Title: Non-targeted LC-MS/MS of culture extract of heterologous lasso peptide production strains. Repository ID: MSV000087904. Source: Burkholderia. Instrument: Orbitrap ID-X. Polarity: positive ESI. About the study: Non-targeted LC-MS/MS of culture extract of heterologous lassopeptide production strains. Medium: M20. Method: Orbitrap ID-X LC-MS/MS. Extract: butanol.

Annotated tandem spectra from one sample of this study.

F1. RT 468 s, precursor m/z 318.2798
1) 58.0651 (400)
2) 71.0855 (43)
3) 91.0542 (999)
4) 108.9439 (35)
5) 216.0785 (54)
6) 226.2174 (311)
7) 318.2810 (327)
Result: Ion formula C21H36NO+; adduct and structure open.
Fragment ions: 58.0651: C3H8N+; 71.0855: C5H11+; 91.0542: C7H7+; 226.2174: C14H28NO+; 318.2810: C21H36NO+ precursor

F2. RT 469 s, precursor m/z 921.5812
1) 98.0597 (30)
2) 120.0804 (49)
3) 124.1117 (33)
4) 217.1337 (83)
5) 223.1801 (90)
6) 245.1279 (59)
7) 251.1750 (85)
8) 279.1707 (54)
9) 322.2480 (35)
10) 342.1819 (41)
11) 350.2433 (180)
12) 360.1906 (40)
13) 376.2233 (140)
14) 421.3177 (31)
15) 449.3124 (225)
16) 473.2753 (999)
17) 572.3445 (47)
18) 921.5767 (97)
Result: Not annotated.

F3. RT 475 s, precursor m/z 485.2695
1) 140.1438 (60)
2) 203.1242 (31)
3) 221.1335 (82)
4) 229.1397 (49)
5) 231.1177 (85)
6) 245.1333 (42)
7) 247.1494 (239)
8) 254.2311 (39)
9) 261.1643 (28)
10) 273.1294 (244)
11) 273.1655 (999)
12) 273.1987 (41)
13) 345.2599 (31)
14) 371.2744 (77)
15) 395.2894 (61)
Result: No annotation.

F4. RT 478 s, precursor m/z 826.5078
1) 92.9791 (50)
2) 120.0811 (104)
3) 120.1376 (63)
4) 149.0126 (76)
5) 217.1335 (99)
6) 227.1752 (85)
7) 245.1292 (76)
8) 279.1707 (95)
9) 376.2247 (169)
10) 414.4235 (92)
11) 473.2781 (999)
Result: Unassigned.

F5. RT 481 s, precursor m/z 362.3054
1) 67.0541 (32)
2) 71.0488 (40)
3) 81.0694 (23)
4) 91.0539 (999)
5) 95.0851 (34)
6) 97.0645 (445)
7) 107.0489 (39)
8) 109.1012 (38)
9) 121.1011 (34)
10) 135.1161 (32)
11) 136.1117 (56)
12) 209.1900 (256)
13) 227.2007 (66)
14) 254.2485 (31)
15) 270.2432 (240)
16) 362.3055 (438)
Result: Ion formula C23H40NO2+; adduct and structure open.
Fragment ions: 71.0488: C4H7O+; 91.0539: C7H7+; 97.0645: C6H9O+; 136.1117: C9H14N+; 209.1900: C14H25O+; 227.2007: C14H27O2+; 270.2432: C16H32NO2+; 362.3055: C23H40NO2+ precursor

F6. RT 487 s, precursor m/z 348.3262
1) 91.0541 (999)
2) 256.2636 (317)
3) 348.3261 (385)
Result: C23H42NO+; most likely C23H42NO as [M]+. No structure assigned.
Fragment ions: 91.0541: C7H7+; 256.2636: C16H34NO+; 348.3261: C23H42NO+ precursor
Ranked candidates for C23H42NO [M]+: CCCCCCCCCCCCC(O)C[N+](C)(C)Cc1ccccc1 (in silico) (0.16); something else (0.84)

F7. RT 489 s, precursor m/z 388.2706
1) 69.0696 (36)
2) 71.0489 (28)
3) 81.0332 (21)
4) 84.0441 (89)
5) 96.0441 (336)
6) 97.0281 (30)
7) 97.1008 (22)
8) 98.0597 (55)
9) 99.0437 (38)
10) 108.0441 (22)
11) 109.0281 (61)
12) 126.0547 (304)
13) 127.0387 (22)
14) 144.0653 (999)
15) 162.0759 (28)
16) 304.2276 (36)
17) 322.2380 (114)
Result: Ion formula C20H38NO6+; adduct and structure open.
Fragment ions: 84.0441: C4H6NO+; 96.0441: C5H6NO+; 98.0597: C5H8NO+; 109.0281: C6H5O2+; 126.0547: C6H8NO2+; 144.0653: C6H10NO3+; 322.2380: C19H32NO3+

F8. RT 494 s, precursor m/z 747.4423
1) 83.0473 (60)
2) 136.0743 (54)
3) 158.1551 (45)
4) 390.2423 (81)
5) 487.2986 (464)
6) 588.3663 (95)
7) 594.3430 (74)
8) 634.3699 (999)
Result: Unknown.
